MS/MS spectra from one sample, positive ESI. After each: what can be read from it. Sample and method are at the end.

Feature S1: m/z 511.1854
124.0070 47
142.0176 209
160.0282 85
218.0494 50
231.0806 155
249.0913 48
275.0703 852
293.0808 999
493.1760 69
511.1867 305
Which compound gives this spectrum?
Unassigned. Eluted at 1.2 min.

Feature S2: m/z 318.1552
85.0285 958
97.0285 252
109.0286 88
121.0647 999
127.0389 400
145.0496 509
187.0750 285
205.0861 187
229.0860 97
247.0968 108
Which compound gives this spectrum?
Putatively Salidroside (C14H20O7, [M+NH4]+): OCC1OC(OCCc2ccc(O)cc2)C(O)C(O)C1O Ambiguous: 2-[4-(2-hydroxyethyl)phenoxy]-6-(hydroxymethyl)oxane-3,4,5-triol (OCCc1ccc(OC2OC(CO)C(O)C(O)C2O)cc1) fits too. Eluted at 1.2 min.
Peak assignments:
229.0860: C14H13O3+ (loss of H11NO4)
205.0861: C12H13O3+ (loss of C2H11NO4)
187.0750: C12H11O2+ (loss of C2H13NO5)
145.0496: C6H9O4+ (loss of C8H15NO3)
127.0389: C6H7O3+ (loss of C8H17NO4)
121.0647: C8H9O+ (loss of C6H15NO6)
109.0286: C6H5O2+
97.0285: C5H5O2+
85.0285: C4H5O2+

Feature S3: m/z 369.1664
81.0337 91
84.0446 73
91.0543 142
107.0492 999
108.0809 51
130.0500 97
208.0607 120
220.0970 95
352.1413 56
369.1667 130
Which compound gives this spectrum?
C17H25N2O7+; most likely C17H24N2O7 as [M+H]+. No structure assigned. Confidence 0.86. Eluted at 1.5 min.
Peak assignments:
369.1667: C17H25N2O7+ precursor
220.0970: C12H14NO3+ (loss of C5H11NO4)
208.0607: C10H10NO4+ (loss of C7H15NO3)
130.0500: C5H8NO3+
108.0809: C7H10N+
107.0492: C7H7O+
91.0543: C7H7+
84.0446: C4H6NO+
81.0337: C5H5O+

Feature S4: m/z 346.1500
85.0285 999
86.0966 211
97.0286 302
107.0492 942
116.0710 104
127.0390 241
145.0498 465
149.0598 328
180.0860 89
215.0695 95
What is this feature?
Ion formula C15H24NO8+; adduct and structure open. Confidence 1.00. Eluted at 1.5 min.
Peak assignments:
215.0695: C13H11O3+ (loss of C2H13NO5)
180.0860: C6H14NO5+ (loss of C9H10O3)
149.0598: C9H9O2+ (loss of C6H15NO6)
145.0498: C6H9O4+
127.0390: C6H7O3+
107.0492: C7H7O+
97.0286: C5H5O2+
85.0285: C4H5O2+

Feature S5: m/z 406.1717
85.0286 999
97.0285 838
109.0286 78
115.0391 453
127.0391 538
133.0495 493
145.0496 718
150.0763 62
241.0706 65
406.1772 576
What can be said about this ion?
Formula C17H24O10, ion [M+NH4]+. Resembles Phenyl 6-O-[(2R,3R,4R)-3,4-dihydroxy-4-(hydroxymethyl)tetrahydro-2-furanyl]-beta-D-glucopyranoside (OCC1(O)COC(OCC2OC(Oc3ccccc3)C(O)C(O)C2O)C1O) but not peak for peak; possibly an isomer. Eluted at 1.5 min.
Peak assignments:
241.0706: C11H13O6+ (loss of C6H15NO4)
150.0763: C5H12NO4+
145.0496: C6H9O4+
133.0495: C5H9O4+
127.0391: C6H7O3+
115.0391: C5H7O3+
109.0286: C6H5O2+
97.0285: C5H5O2+
85.0286: C4H5O2+

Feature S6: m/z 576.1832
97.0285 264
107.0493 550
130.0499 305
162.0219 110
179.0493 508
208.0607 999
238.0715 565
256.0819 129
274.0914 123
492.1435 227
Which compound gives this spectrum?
C23H34N3O12S+; most likely C23H33N3O12S as [M+H]+. No structure assigned. Confidence 0.96. Eluted at 1.6 min.
Peak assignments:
492.1435: C22H26N3O8S+ (loss of CH8O4)
274.0914: C11H16NO7+
256.0819: C11H14NO6+
238.0715: C11H12NO5+
208.0607: C10H10NO4+
162.0219: C5H8NO3S+
130.0499: C5H8NO3+
107.0493: C7H7O+
97.0285: C5H5O2+

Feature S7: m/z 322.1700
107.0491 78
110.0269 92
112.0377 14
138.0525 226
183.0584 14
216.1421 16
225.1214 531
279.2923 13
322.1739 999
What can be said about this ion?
Unassigned. Eluted at 1.6 min.

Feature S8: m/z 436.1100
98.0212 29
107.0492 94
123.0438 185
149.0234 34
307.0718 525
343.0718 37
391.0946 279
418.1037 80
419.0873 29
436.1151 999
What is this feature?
Unknown. Eluted at 1.6 min.

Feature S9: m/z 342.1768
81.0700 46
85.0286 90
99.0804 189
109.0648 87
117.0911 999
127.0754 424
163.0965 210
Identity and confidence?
C13H28NO9+; most likely C13H24O9 as [M+NH4]+. No structure assigned. Confidence 0.99. Eluted at 1.6 min.
Peak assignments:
163.0965: C7H15O4+ (loss of C6H13NO5)
127.0754: C7H11O2+
117.0911: C6H13O2+
109.0648: C7H9O+
99.0804: C6H11O+
85.0286: C4H5O2+
81.0700: C6H9+

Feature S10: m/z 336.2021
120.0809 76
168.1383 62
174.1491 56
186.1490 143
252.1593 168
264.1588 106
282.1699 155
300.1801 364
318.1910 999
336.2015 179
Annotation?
C15H30NO7+; most likely C15H29NO7 as [M+H]+. No structure assigned. Confidence 0.80. Eluted at 1.7 min.
Ranked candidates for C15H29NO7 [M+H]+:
O=C(O)CCCCCCCCNCC1OC(O)(CO)C(O)C1O: 0.07
O=C(O)CCCCCCCCNCC(=O)C(O)C(O)C(O)CO (in silico): 0.04
other: 0.89
Peak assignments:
336.2015: C15H30NO7+ precursor
318.1910: C15H28NO6+ (loss of H2O)
300.1801: C15H26NO5+ (loss of 2 H2O)
282.1699: C15H24NO4+ (loss of 3 H2O)
264.1588: C15H22NO3+ (loss of H8O4)
252.1593: C14H22NO3+ (loss of CH8O4)
186.1490: C10H20NO2+ (loss of C5H10O5)
174.1491: C9H20NO2+ (loss of C6H10O5)
168.1383: C10H18NO+ (loss of C5H12O6)
120.0809: C8H10N+

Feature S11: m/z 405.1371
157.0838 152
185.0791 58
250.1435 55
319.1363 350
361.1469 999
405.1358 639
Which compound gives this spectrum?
C15H26NaO11+; most likely C15H26O11 as [M+Na]+. No structure assigned. Confidence 0.97. Eluted at 1.7 min.
Peak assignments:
405.1358: C15H26NaO11+ precursor
361.1469: C14H26NaO9+ (loss of CO2)
319.1363: C12H24NaO8+ (loss of C3H2O3)
185.0791: C7H14NaO4+
157.0838: C6H14NaO3+

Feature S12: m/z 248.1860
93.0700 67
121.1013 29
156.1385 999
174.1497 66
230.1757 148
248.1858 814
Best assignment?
C12H26NO4+; most likely C12H25NO4 as [M+H]+. No structure assigned. Confidence 0.99. Eluted at 1.8 min.
Ranked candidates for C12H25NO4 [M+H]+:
NCCCCCCCCC(=O)OCC(O)CO (in silico): 0.18
other: 0.82
Peak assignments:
248.1858: C12H26NO4+ precursor
230.1757: C12H24NO3+ (loss of H2O)
174.1497: C9H20NO2+ (loss of C3H6O2)
156.1385: C9H18NO+ (loss of C3H8O3)
93.0700: C7H9+ (loss of C5H17NO4)

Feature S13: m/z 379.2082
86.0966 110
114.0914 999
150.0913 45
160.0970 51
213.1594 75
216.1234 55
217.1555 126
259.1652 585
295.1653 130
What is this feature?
C16H31N2O8+; most likely C16H30N2O8 as [M+H]+. No structure assigned. Confidence 0.96. Eluted at 1.8 min.
Peak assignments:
295.1653: C15H23N2O4+ (loss of CH8O4)
259.1652: C12H23N2O4+ (loss of C4H8O4)
217.1555: C10H21N2O3+ (loss of C6H10O5)
216.1234: C10H18NO4+ (loss of C6H13NO4)
213.1594: C11H21N2O2+ (loss of C5H10O6)
160.0970: C7H14NO3+
150.0913: C9H12NO+
114.0914: C6H12NO+
86.0966: C5H12N+

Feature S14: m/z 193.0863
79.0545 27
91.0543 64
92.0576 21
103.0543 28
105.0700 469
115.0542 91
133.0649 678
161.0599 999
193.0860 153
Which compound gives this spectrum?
Ion formula C11H13O3+; adduct and structure open. Confidence 1.00. Eluted at 1.8 min.
Peak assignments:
193.0860: C11H13O3+ precursor
161.0599: C10H9O2+ (loss of CH4O)
133.0649: C9H9O+ (loss of C2H4O2)
115.0542: C9H7+ (loss of C2H6O3)
105.0700: C8H9+ (loss of C3H4O3)
91.0543: C7H7+ (loss of C4H6O3)

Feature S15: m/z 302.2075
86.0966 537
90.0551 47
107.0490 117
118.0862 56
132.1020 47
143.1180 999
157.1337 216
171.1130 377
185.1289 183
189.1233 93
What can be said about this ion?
C14H28N3O4+; most likely C14H27N3O4 as [M+H]+. No structure assigned. Confidence 0.99. Eluted at 1.8 min.
Ranked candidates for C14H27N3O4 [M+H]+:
Ala-Val-Leu, CC(C)CC(NC(=O)C(NC(=O)C(C)N)C(C)C)C(=O)O: 0.09
Ala-Val-Ile, CCC(C)C(NC(=O)C(NC(=O)C(C)N)C(C)C)C(=O)O: 0.06
other: 0.85
Peak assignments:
189.1233: C8H17N2O3+ (loss of C6H11NO)
185.1289: C9H17N2O2+ (loss of C5H11NO2)
171.1130: C8H15N2O2+ (loss of C6H13NO2)
157.1337: C8H17N2O+ (loss of C6H11NO3)
143.1180: C7H15N2O+ (loss of C7H13NO3)
132.1020: C6H14NO2+ (loss of C8H14N2O2)
118.0862: C5H12NO2+ (loss of C9H16N2O2)
107.0490: C7H7O+ (loss of C7H21N3O3)
90.0551: C3H8NO2+
86.0966: C5H12N+

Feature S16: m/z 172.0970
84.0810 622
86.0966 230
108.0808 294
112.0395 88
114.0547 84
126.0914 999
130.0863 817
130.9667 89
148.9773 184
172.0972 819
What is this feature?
C8H14NO3+; most likely C8H13NO3 as [M+H]+. No structure assigned. Confidence 0.89. Eluted at 1.9 min.
Peak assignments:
172.0972: C8H14NO3+ precursor
130.0863: C6H12NO2+ (loss of C2H2O)
126.0914: C7H12NO+ (loss of CH2O2)
114.0547: C5H8NO2+ (loss of C3H6O)
112.0395: C5H6NO2+ (loss of C3H8O)
108.0808: C7H10N+ (loss of CH2O2 + H2O)
86.0966: C5H12N+ (loss of C3H2O3)
84.0810: C5H10N+ (loss of C3H4O3)

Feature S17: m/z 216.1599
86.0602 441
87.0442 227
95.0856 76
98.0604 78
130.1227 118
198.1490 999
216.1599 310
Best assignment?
C11H22NO3+; most likely C11H21NO3 as [M+H]+. No structure assigned. Confidence 0.93. Eluted at 1.9 min.
Peak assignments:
216.1599: C11H22NO3+ precursor
198.1490: C11H20NO2+ (loss of H2O)
130.1227: C7H16NO+ (loss of C4H6O2)
98.0604: C5H8NO+ (loss of C6H14O2)
95.0856: C7H11+ (loss of C4H11NO3)
87.0442: C4H7O2+ (loss of C7H15NO)
86.0602: C4H8NO+ (loss of C7H14O2)

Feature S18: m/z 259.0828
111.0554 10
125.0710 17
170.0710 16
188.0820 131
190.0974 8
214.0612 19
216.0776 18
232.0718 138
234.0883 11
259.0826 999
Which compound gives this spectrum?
Ion formula C12H11N4O3+; adduct and structure open. Confidence 1.00. Eluted at 1.9 min.
Peak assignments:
259.0826: C12H11N4O3+ precursor
232.0718: C11H10N3O3+ (loss of HCN)
216.0776: C11H10N3O2+ (loss of HNCO)
214.0612: C11H8N3O2+ (loss of CH3NO)
188.0820: C10H10N3O+ (loss of C2HNO2)
170.0710: C10H8N3+ (loss of C2H3NO3)
111.0554: C5H7N2O+ (loss of C7H4N2O2)

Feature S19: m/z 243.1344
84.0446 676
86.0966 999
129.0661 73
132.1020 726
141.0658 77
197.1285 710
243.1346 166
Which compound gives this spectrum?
C11H19N2O4+; most likely C11H18N2O4 as [M+H]+. No structure assigned. Confidence 0.83. Eluted at 1.9 min.
Ranked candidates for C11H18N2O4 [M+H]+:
3-(5-butan-2-yl-3,6-dioxopiperazin-2-yl)propanoic acid, CCC(C)C1NC(=O)C(CCC(=O)O)NC1=O: 0.05
PyroglutamylIsoleucine, CCC(C)C(NC(=O)C1CCC(=O)N1)C(=O)O: 0.05
Pyroglutamylleucine, CC(C)CC(NC(=O)C1CCC(=O)N1)C(=O)O: 0.05
other: 0.85
Peak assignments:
243.1346: C11H19N2O4+ precursor
197.1285: C10H17N2O2+ (loss of CH2O2)
141.0658: C6H9N2O2+ (loss of C5H10O2)
132.1020: C6H14NO2+ (loss of C5H5NO2)
129.0661: C5H9N2O2+ (loss of C6H10O2)
86.0966: C5H12N+ (loss of C6H7NO4)
84.0446: C4H6NO+ (loss of C7H13NO3)

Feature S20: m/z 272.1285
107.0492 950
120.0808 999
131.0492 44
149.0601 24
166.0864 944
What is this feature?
Level 2: C16H17NO3 | [M+H]+ | O=C(O)C(Cc1ccccc1)NCc1ccccc1O. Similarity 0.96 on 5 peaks. Eluted at 1.9 min.
Peak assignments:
166.0864: C9H12NO2+ (loss of C7H6O)
149.0601: C9H9O2+ (loss of C7H9NO)
131.0492: C9H7O+ (loss of C7H11NO2)
120.0808: C8H10N+ phenylalanine immonium
107.0492: C7H7O+ (loss of C9H11NO2)

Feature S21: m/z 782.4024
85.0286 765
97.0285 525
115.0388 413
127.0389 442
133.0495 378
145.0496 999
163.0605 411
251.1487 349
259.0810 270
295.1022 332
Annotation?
C32H64NO20+; most likely C16H30O10 as [2M+NH4]+. No structure assigned. Another ion of the same compound would help confirm this. Confidence 0.92. Eluted at 2.0 min.
Peak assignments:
295.1022: C11H19O9+
259.0810: C11H15O7+
251.1487: C11H23O6+
163.0605: C6H11O5+
145.0496: C6H9O4+
133.0495: C5H9O4+
127.0389: C6H7O3+
115.0388: C5H7O3+
97.0285: C5H5O2+
85.0286: C4H5O2+

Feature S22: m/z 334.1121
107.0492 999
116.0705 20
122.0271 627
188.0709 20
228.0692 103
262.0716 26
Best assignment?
C17H20NO4S+; most likely C17H19NO4S as [M+H]+. No structure assigned. Likely class: Carboxylic acids and derivatives. Confidence 0.99. Eluted at 2.0 min.
Peak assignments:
228.0692: C10H14NO3S+ (loss of C7H6O)
122.0271: C3H8NO2S+
107.0492: C7H7O+

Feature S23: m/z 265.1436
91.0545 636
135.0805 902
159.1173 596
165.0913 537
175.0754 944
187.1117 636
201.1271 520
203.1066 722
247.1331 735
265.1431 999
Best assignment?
Formula only (level 4): ion C15H21O4+; adduct uncertain. Eluted at 2.0 min.
Peak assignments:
265.1431: C15H21O4+ precursor
247.1331: C15H19O3+ (loss of H2O)
203.1066: C13H15O2+ (loss of C2H6O2)
201.1271: C14H17O+ (loss of CH2O2 + H2O)
187.1117: C13H15O+ (loss of C2H6O3)
175.0754: C11H11O2+ (loss of C4H10O2)
165.0913: C10H13O2+ (loss of C5H8O2)
159.1173: C12H15+ (loss of C3H6O4)
135.0805: C9H11O+ (loss of C6H10O3)
91.0545: C7H7+ (loss of C8H14O4)

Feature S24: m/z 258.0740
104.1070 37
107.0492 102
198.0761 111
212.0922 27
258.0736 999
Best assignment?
C12H13NNaO4+; most likely C12H13NO4 as [M+Na]+. No structure assigned. Another ion of the same compound would help confirm this. Confidence 0.91. Eluted at 2.1 min.
Peak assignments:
258.0736: C12H13NNaO4+ precursor
198.0761: C9H12NO4+ (loss of C3HNa)
107.0492: C7H7O+ (loss of C5H6NNaO3)

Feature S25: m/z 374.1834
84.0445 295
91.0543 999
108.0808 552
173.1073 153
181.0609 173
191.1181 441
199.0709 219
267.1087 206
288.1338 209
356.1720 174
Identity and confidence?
C18H24N5O4+; most likely C18H23N5O4 as [M+H]+. No structure assigned. Confidence 0.96. Eluted at 2.1 min.
Peak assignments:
356.1720: C18H22N5O3+ (loss of H2O)
288.1338: C15H18N3O3+ (loss of C3H6N2O)
267.1087: C11H15N4O4+ (loss of C7H9N)
199.0709: C8H11N2O4+ (loss of C10H13N3)
191.1181: C11H15N2O+ (loss of C7H9N3O3)
181.0609: C8H9N2O3+ (loss of C10H15N3O)
173.1073: C11H13N2+
108.0808: C7H10N+
91.0543: C7H7+
84.0445: C4H6NO+

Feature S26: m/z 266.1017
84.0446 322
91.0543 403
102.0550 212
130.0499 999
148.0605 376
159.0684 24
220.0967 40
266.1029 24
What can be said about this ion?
C13H15NO5, seen as [M+H]+. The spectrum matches N-Phenylacetylglutamic acid, O=C(O)CCC(NC(=O)Cc1ccccc1)C(=O)O (MSI level 2). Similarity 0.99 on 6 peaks. Eluted at 2.1 min.
Peak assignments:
266.1029: C13H16NO5+ precursor
220.0967: C12H14NO3+ (loss of CH2O2)
148.0605: C5H10NO4+ (loss of C8H6O)
130.0499: C5H8NO3+ (loss of C8H8O2)
102.0550: C4H8NO2+ (loss of C9H8O3)
91.0543: C7H7+ benzyl/tropylium
84.0446: C4H6NO+ (loss of C9H10O4)

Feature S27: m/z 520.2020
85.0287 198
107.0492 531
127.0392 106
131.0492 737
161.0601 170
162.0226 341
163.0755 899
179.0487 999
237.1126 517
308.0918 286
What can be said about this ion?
C22H34NO13+; most likely C22H30O13 as [M+NH4]+. No structure assigned. Confidence 0.92. Eluted at 2.1 min.
Ranked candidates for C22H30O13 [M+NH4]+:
COc1cc(C=CCO)ccc1OC(CO)COC1OC(COC(=O)CC(=O)O)C(O)C(O)C1O (in silico): 0.15
other: 0.85
Peak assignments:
237.1126: C13H17O4+
179.0487: C13H7O+
163.0755: C10H11O2+
161.0601: C10H9O2+
131.0492: C9H7O+
127.0392: C6H7O3+
107.0492: C7H7O+
85.0287: C4H5O2+

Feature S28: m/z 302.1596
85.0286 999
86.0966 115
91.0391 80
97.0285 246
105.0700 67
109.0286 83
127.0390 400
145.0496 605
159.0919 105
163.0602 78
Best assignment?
[M+NH4]+ of C14H20O6: Phenylethyl 2-Glucoside, OCC1OC(OCCc2ccccc2)C(O)C(O)C1O, or an isomer much like it. Confidence 0.90. Eluted at 2.2 min.
Ranked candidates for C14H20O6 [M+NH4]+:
Phenylethyl 2-Glucoside, OCC1OC(OCCc2ccccc2)C(O)C(O)C1O: 0.90
other: 0.10
Peak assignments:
163.0602: C6H11O5+ (loss of C8H13NO)
145.0496: C6H9O4+ (loss of C8H15NO2)
127.0390: C6H7O3+ (loss of C8H17NO3)
109.0286: C6H5O2+ (loss of C8H19NO4)
105.0700: C8H9+ (loss of C6H15NO6)
97.0285: C5H5O2+
91.0391: C3H7O3+
85.0286: C4H5O2+

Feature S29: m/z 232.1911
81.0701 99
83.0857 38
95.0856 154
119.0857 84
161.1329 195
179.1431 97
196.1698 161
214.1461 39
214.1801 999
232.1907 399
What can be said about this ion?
C12H26NO3+; most likely C12H25NO3 as [M+H]+. No structure assigned. Confidence 0.85. Eluted at 2.2 min.
Peak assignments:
232.1907: C12H26NO3+ precursor
214.1801: C12H24NO2+ (loss of H2O)
196.1698: C12H22NO+ (loss of 2 H2O)
179.1431: C12H19O+ (loss of 2 H2O + NH3)
161.1329: C12H17+ (loss of H9NO3)
119.0857: C9H11+ (loss of C3H15NO3)
95.0856: C7H11+ (loss of C5H15NO3)
81.0701: C6H9+ (loss of C6H17NO3)

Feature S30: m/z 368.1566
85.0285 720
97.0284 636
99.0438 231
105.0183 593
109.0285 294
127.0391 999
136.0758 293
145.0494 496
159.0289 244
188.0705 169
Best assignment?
Ion formula C14H26NO10+; adduct and structure open. Confidence 1.00. Eluted at 2.2 min.
Peak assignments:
188.0705: C11H10NO2+ (loss of C3H16O8)
159.0289: C6H7O5+
145.0494: C6H9O4+
127.0391: C6H7O3+
109.0285: C6H5O2+
105.0183: C3H5O4+
99.0438: C5H7O2+
97.0284: C5H5O2+
85.0285: C4H5O2+

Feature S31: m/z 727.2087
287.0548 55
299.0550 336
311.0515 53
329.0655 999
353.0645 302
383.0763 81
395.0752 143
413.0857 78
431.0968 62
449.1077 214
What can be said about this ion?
C32H39O19+; most likely C32H38O19 as [M+H]+. No structure assigned. Confidence 0.97. Eluted at 2.3 min.
Peak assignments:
449.1077: C21H21O11+
431.0968: C21H19O10+
413.0857: C21H17O9+
395.0752: C21H15O8+
383.0763: C20H15O8+
353.0645: C19H13O7+
329.0655: C17H13O7+
299.0550: C16H11O6+
287.0548: C15H11O6+

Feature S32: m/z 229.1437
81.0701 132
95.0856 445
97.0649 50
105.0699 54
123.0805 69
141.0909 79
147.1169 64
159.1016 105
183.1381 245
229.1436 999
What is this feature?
C12H21O4+; most likely C12H20O4 as [M+H]+. No structure assigned. Confidence 0.85. Eluted at 2.3 min.
Peak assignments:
229.1436: C12H21O4+ precursor
183.1381: C11H19O2+ (loss of CH2O2)
159.1016: C8H15O3+ (loss of C4H6O)
147.1169: C11H15+ (loss of CH6O4)
141.0909: C8H13O2+ (loss of C4H8O2)
123.0805: C8H11O+ (loss of C4H10O3)
105.0699: C8H9+ (loss of C4H12O4)
97.0649: C6H9O+ (loss of C6H12O3)
95.0856: C7H11+ (loss of C5H10O4)
81.0701: C6H9+ (loss of C6H12O4)

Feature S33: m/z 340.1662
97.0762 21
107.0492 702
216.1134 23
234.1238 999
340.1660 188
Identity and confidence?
C19H22N3O3+; most likely C19H21N3O3 as [M+H]+. No structure assigned. Confidence 0.90. Eluted at 2.3 min.
Peak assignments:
340.1660: C19H22N3O3+ precursor
234.1238: C12H16N3O2+ (loss of C7H6O)
107.0492: C7H7O+

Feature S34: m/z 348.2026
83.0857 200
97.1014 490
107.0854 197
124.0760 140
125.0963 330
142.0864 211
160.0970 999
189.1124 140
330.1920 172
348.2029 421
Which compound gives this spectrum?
Formula only (level 4): C16H29NO7, [M+H]+. Eluted at 2.3 min.
Peak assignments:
348.2029: C16H30NO7+ precursor
330.1920: C16H28NO6+ (loss of H2O)
189.1124: C9H17O4+ (loss of C7H13NO3)
160.0970: C7H14NO3+ (loss of C9H16O4)
142.0864: C7H12NO2+
125.0963: C8H13O+
124.0760: C7H10NO+
107.0854: C8H11+
97.1014: C7H13+
83.0857: C6H11+

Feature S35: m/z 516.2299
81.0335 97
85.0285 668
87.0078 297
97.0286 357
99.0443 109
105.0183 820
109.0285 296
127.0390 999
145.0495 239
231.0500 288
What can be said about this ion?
C20H38NO14+; most likely C20H34O14 as [M+NH4]+. No structure assigned. Confidence 0.99. Eluted at 2.3 min.
Peak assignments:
231.0500: C9H11O7+
145.0495: C6H9O4+
127.0390: C6H7O3+
109.0285: C6H5O2+
105.0183: C3H5O4+
99.0443: C5H7O2+
97.0286: C5H5O2+
87.0078: C3H3O3+
85.0285: C4H5O2+
81.0335: C5H5O+

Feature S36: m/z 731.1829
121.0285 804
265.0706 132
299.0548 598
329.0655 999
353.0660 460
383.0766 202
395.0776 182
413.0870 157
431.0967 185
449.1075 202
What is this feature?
C34H35O18+; most likely C34H34O18 as [M+H]+. No structure assigned. Likely class: Flavonoids. Confidence 1.00. Eluted at 2.3 min.
Peak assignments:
449.1075: C21H21O11+
431.0967: C21H19O10+
413.0870: C21H17O9+
395.0776: C21H15O8+
383.0766: C20H15O8+
353.0660: C19H13O7+
329.0655: C17H13O7+
299.0548: C16H11O6+
265.0706: C13H13O6+
121.0285: C7H5O2+

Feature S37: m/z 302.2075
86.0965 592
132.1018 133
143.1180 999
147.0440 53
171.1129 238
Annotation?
C14H28N3O4+; most likely C14H27N3O4 as [M+H]+. No structure assigned. Confidence 0.98. Eluted at 2.3 min.
Ranked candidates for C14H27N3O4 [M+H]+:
Gly-Ile-Ile, CCC(C)C(NC(=O)C(NC(=O)CN)C(C)CC)C(=O)O: 0.17
Gly-Leu-Ile, CCC(C)C(NC(=O)C(CC(C)C)NC(=O)CN)C(=O)O: 0.05
Gly-Ile-Leu, CCC(C)C(NC(=O)CN)C(=O)NC(CC(C)C)C(=O)O: 0.04
other: 0.74
Peak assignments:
171.1129: C8H15N2O2+ (loss of C6H13NO2)
147.0440: C9H7O2+ (loss of C5H21N3O2)
143.1180: C7H15N2O+ (loss of C7H13NO3)
132.1018: C6H14NO2+ (loss of C8H14N2O2)
86.0965: C5H12N+

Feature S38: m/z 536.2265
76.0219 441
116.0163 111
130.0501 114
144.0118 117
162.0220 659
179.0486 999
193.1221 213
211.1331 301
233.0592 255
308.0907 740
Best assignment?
C22H38N3O10S+; most likely C22H37N3O10S as [M+H]+. No structure assigned. Confidence 0.97. Eluted at 2.3 min.
Peak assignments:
308.0907: C10H18N3O6S+
211.1331: C12H19O3+
193.1221: C12H17O2+
162.0220: C5H8NO3S+
144.0118: C5H6NO2S+
130.0501: C5H8NO3+
116.0163: C4H6NOS+
76.0219: C2H6NS+

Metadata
Organism or sample type: Cucumis melo
MS platform: Q Exactive
Time: 5 days
Material: root, start section
Study: bacterized roots
Keywords: Bacterized melon roots
Repository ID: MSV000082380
